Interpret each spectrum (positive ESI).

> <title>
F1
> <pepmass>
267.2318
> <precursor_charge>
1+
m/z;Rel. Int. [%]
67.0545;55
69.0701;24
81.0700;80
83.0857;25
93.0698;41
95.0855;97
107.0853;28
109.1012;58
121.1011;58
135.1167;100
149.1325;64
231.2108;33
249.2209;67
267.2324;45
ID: The ion is C17H31O2+. Retention time: 378 s.
Peaks: 67.0545 = C5H7+; 69.0701 = C5H9+; 81.0700 = C6H9+; 83.0857 = C6H11+; 93.0698 = C7H9+; 95.0855 = C7H11+; 107.0853 = C8H11+; 109.1012 = C8H13+; 149.1325 = C11H17+; 231.2108 = C17H27+ (loss of 2 H2O); 249.2209 = C17H29O+ (loss of H2O); 267.2324 = C17H31O2+ precursor

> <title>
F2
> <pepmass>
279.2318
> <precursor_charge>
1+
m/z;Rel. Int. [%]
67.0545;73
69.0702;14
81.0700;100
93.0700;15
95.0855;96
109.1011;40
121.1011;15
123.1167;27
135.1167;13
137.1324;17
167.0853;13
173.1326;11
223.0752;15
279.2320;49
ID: The ion is C18H31O2+. Likely class: Fatty Acyls. Retention time: 385 s.
Peaks: 67.0545 = C5H7+; 69.0702 = C5H9+; 81.0700 = C6H9+; 93.0700 = C7H9+; 95.0855 = C7H11+; 109.1011 = C8H13+; 123.1167 = C9H15+; 137.1324 = C10H17+; 279.2320 = C18H31O2+ precursor

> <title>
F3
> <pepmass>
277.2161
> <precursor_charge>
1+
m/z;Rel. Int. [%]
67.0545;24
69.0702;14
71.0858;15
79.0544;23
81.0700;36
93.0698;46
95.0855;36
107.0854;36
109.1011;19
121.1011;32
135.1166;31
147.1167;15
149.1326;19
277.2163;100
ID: The ion is C18H29O2+. Retention time: 385 s.
Peaks: 67.0545 = C5H7+; 69.0702 = C5H9+; 71.0858 = C5H11+; 79.0544 = C6H7+; 81.0700 = C6H9+; 93.0698 = C7H9+; 95.0855 = C7H11+; 107.0854 = C8H11+; 109.1011 = C8H13+; 149.1326 = C11H17+; 277.2163 = C18H29O2+ precursor

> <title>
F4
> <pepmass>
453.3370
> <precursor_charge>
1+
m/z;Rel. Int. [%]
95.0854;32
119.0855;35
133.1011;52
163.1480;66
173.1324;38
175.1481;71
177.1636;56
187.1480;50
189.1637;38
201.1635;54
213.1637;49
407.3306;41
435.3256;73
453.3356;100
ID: The ion is C30H45O3+. Retention time: 403 s.
Peaks: 95.0854 = C7H11+; 119.0855 = C9H11+; 163.1480 = C12H19+; 173.1324 = C13H17+; 175.1481 = C13H19+; 177.1636 = C13H21+; 187.1480 = C14H19+; 189.1637 = C14H21+; 201.1635 = C15H21+; 213.1637 = C16H21+; 407.3306 = C29H43O+ (loss of CH2O2); 435.3256 = C30H43O2+ (loss of H2O); 453.3356 = C30H45O3+ precursor

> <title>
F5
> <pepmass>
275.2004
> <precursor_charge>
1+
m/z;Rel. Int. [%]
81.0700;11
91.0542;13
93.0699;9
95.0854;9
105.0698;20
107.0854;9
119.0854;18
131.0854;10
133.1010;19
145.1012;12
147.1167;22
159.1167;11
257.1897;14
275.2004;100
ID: The ion is C18H27O2+. Retention time: 386 s.
Peaks: 81.0700 = C6H9+; 91.0542 = C7H7+; 93.0699 = C7H9+; 95.0854 = C7H11+; 105.0698 = C8H9+; 107.0854 = C8H11+; 119.0854 = C9H11+; 131.0854 = C10H11+; 159.1167 = C12H15+; 257.1897 = C18H25O+ (loss of H2O); 275.2004 = C18H27O2+ precursor

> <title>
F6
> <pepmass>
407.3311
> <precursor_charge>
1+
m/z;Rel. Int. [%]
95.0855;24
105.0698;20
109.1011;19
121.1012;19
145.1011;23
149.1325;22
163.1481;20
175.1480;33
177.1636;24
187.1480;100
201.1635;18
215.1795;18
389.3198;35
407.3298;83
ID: The ion is C29H43O+. Likely class: Prenol lipids. Retention time: 402 s.
Peaks: 95.0855 = C7H11+; 105.0698 = C8H9+; 109.1011 = C8H13+; 149.1325 = C11H17+; 163.1481 = C12H19+; 175.1480 = C13H19+; 177.1636 = C13H21+; 187.1480 = C14H19+; 201.1635 = C15H21+; 215.1795 = C16H23+; 389.3198 = C29H41+ (loss of H2O); 407.3298 = C29H43O+ precursor

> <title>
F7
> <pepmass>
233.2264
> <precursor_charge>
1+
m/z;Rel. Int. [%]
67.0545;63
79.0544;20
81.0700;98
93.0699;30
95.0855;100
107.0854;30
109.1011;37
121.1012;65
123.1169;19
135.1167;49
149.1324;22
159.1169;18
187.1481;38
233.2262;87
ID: The ion is C17H29+. Retention time: 368 s.
Peaks: 67.0545 = C5H7+; 79.0544 = C6H7+; 81.0700 = C6H9+; 93.0699 = C7H9+; 95.0855 = C7H11+; 107.0854 = C8H11+; 109.1011 = C8H13+; 123.1169 = C9H15+; 149.1324 = C11H17+ (loss of C6H12); 233.2262 = C17H29+ precursor
Possible structures for C17H30O [M+H-H2O]+ (probability): heptadeca-7,9,12-trien-6-ol, CCCCC=CCC=CC=CC(O)CCCCC, p=11%; C=CCCCCCC(O)C=CC=CCCCCC (in silico), p=4%; other, p=85%

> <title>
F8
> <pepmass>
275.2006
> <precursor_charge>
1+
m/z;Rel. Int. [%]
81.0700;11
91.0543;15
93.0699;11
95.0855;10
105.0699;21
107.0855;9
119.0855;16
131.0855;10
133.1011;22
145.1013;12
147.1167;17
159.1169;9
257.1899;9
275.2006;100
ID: The ion is C18H27O2+. Retention time: 363 s.
Peaks: 81.0700 = C6H9+; 91.0543 = C7H7+; 93.0699 = C7H9+; 95.0855 = C7H11+; 105.0699 = C8H9+; 107.0855 = C8H11+; 119.0855 = C9H11+; 131.0855 = C10H11+; 159.1169 = C12H15+; 257.1899 = C18H25O+ (loss of H2O); 275.2006 = C18H27O2+ precursor

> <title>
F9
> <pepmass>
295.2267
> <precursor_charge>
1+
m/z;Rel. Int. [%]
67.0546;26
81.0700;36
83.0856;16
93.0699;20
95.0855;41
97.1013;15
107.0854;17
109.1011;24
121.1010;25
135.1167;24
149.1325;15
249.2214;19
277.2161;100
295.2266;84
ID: The ion is C18H31O3+. Retention time: 377 s.
Peaks: 67.0546 = C5H7+; 81.0700 = C6H9+; 83.0856 = C6H11+; 93.0699 = C7H9+; 95.0855 = C7H11+; 97.1013 = C7H13+; 107.0854 = C8H11+; 109.1011 = C8H13+; 149.1325 = C11H17+; 249.2214 = C17H29O+ (loss of CH2O2); 277.2161 = C18H29O2+ (loss of H2O); 295.2266 = C18H31O3+ precursor

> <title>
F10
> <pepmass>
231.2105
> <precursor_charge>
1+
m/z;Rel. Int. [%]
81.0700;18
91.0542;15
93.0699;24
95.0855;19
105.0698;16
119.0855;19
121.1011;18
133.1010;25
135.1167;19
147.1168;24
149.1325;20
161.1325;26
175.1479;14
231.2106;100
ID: The ion is C17H27+. Retention time: 397 s.
Peaks: 81.0700 = C6H9+; 91.0542 = C7H7+; 93.0699 = C7H9+; 95.0855 = C7H11+; 105.0698 = C8H9+; 119.0855 = C9H11+; 149.1325 = C11H17+ (loss of C6H10); 161.1325 = C12H17+ (loss of C5H10); 175.1479 = C13H19+ (loss of C4H8); 231.2106 = C17H27+ precursor

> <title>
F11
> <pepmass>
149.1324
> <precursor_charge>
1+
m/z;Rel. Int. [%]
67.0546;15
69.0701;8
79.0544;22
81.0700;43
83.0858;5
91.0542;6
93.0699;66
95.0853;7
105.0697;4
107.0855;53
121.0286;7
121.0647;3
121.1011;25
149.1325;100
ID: The ion is C11H17+. Retention time: 398 s.
Peaks: 67.0546 = C5H7+ (loss of C6H10); 69.0701 = C5H9+ (loss of C6H8); 79.0544 = C6H7+ (loss of C5H10); 81.0700 = C6H9+ (loss of C5H8); 83.0858 = C6H11+ (loss of C5H6); 91.0542 = C7H7+ (loss of C4H10); 93.0699 = C7H9+ (loss of C4H8); 95.0853 = C7H11+ (loss of C4H6); 105.0697 = C8H9+ (loss of C3H8); 107.0855 = C8H11+ (loss of C3H6); 149.1325 = C11H17+ precursor

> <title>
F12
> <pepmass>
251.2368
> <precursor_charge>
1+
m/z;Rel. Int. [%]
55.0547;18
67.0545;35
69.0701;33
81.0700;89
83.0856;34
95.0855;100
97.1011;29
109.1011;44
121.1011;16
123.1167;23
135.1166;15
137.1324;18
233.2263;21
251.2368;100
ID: The ion is C17H31O+. Retention time: 382 s.
Peaks: 55.0547 = C4H7+; 67.0545 = C5H7+; 69.0701 = C5H9+; 81.0700 = C6H9+; 83.0856 = C6H11+; 95.0855 = C7H11+; 97.1011 = C7H13+; 109.1011 = C8H13+; 123.1167 = C9H15+; 137.1324 = C10H17+; 233.2263 = C17H29+ (loss of H2O); 251.2368 = C17H31O+ precursor

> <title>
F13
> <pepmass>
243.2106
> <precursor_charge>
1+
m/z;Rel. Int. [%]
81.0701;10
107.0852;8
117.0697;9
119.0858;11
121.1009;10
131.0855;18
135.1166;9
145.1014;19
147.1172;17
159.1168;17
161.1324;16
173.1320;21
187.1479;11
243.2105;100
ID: The ion is C18H27+. Retention time: 384 s.
Peaks: 81.0701 = C6H9+; 107.0852 = C8H11+; 117.0697 = C9H9+; 119.0858 = C9H11+; 131.0855 = C10H11+; 159.1168 = C12H15+ (loss of C6H12); 161.1324 = C12H17+ (loss of C6H10); 173.1320 = C13H17+ (loss of C5H10); 187.1479 = C14H19+ (loss of C4H8); 243.2105 = C18H27+ precursor

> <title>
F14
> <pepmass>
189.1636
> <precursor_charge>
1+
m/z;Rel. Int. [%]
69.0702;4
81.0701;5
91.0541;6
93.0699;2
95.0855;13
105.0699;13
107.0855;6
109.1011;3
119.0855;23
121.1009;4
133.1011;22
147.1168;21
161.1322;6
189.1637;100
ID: The ion is C14H21+. Retention time: 393 s.
Peaks: 69.0702 = C5H9+; 81.0701 = C6H9+; 91.0541 = C7H7+ (loss of C7H14); 93.0699 = C7H9+ (loss of C7H12); 95.0855 = C7H11+ (loss of C7H10); 105.0699 = C8H9+ (loss of C6H12); 107.0855 = C8H11+ (loss of C6H10); 109.1011 = C8H13+ (loss of C6H8); 119.0855 = C9H11+ (loss of C5H10); 161.1322 = C12H17+ (loss of C2H4); 189.1637 = C14H21+ precursor

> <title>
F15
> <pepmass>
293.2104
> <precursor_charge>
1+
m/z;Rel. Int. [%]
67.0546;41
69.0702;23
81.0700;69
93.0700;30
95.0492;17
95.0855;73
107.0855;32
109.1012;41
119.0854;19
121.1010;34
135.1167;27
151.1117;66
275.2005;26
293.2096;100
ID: The ion is C18H29O3+. Retention time: 382 s.
Peaks: 67.0546 = C5H7+; 69.0702 = C5H9+; 81.0700 = C6H9+; 93.0700 = C7H9+; 95.0492 = C6H7O+; 95.0855 = C7H11+; 107.0855 = C8H11+; 109.1012 = C8H13+; 119.0854 = C9H11+; 151.1117 = C10H15O+; 275.2005 = C18H27O2+ (loss of H2O); 293.2096 = C18H29O3+ precursor

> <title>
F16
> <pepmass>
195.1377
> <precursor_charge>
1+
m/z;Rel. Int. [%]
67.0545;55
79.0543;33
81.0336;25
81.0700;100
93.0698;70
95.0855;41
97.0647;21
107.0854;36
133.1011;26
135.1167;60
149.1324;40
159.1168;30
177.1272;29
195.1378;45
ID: The ion is C12H19O2+. Retention time: 396 s.
Peaks: 67.0545 = C5H7+; 79.0543 = C6H7+; 81.0336 = C5H5O+; 81.0700 = C6H9+; 93.0698 = C7H9+; 95.0855 = C7H11+; 97.0647 = C6H9O+ (loss of C6H10O); 107.0854 = C8H11+ (loss of C4H8O2); 149.1324 = C11H17+ (loss of CH2O2); 159.1168 = C12H15+ (loss of 2 H2O); 177.1272 = C12H17O+ (loss of H2O); 195.1378 = C12H19O2+ precursor

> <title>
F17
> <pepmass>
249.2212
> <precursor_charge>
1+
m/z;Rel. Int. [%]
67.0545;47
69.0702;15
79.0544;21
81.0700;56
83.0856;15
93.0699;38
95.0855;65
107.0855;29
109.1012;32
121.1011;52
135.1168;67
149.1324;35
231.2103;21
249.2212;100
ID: The ion is C17H29O+. Retention time: 360 s.
Peaks: 67.0545 = C5H7+; 69.0702 = C5H9+; 79.0544 = C6H7+; 81.0700 = C6H9+; 83.0856 = C6H11+; 93.0699 = C7H9+; 95.0855 = C7H11+; 107.0855 = C8H11+; 109.1012 = C8H13+; 149.1324 = C11H17+; 231.2103 = C17H27+ (loss of H2O); 249.2212 = C17H29O+ precursor

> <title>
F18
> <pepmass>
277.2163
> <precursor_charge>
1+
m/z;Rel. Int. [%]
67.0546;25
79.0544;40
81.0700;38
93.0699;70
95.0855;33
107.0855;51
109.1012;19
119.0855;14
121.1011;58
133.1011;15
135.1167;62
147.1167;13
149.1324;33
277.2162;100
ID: The ion is C18H29O2+. Retention time: 362 s.
Peaks: 67.0546 = C5H7+; 79.0544 = C6H7+; 81.0700 = C6H9+; 93.0699 = C7H9+; 95.0855 = C7H11+; 107.0855 = C8H11+; 109.1012 = C8H13+; 119.0855 = C9H11+; 149.1324 = C11H17+; 277.2162 = C18H29O2+ precursor

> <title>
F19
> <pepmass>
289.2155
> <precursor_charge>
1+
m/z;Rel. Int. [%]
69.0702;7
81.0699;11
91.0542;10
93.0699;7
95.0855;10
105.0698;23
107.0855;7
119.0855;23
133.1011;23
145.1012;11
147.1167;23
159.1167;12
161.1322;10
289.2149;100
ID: The ion is C19H29O2+. Retention time: 381 s.
Peaks: 69.0702 = C5H9+; 81.0699 = C6H9+; 91.0542 = C7H7+; 93.0699 = C7H9+; 95.0855 = C7H11+; 105.0698 = C8H9+; 107.0855 = C8H11+; 119.0855 = C9H11+; 159.1167 = C12H15+; 161.1322 = C12H17+; 289.2149 = C19H29O2+ precursor

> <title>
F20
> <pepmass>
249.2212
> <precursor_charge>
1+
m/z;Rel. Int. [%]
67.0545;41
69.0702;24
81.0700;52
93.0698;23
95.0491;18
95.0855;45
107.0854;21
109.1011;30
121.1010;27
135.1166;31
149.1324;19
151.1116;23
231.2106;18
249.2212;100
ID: The ion is C17H29O+. Retention time: 395 s.
Peaks: 67.0545 = C5H7+; 69.0702 = C5H9+; 81.0700 = C6H9+; 93.0698 = C7H9+; 95.0491 = C6H7O+; 95.0855 = C7H11+; 107.0854 = C8H11+; 109.1011 = C8H13+; 149.1324 = C11H17+; 151.1116 = C10H15O+ (loss of C7H14); 231.2106 = C17H27+ (loss of H2O); 249.2212 = C17H29O+ precursor

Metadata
Source given for the study: environmental samples
Mass spectrometer: Q Exactive
Study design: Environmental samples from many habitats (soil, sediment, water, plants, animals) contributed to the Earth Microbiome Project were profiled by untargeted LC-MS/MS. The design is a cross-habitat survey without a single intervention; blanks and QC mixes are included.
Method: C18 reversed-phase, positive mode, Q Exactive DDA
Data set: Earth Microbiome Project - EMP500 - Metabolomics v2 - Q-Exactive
Tags: Earth Microbiome Project, Sequencing, Soil, Sediment, Animal, Water
Repository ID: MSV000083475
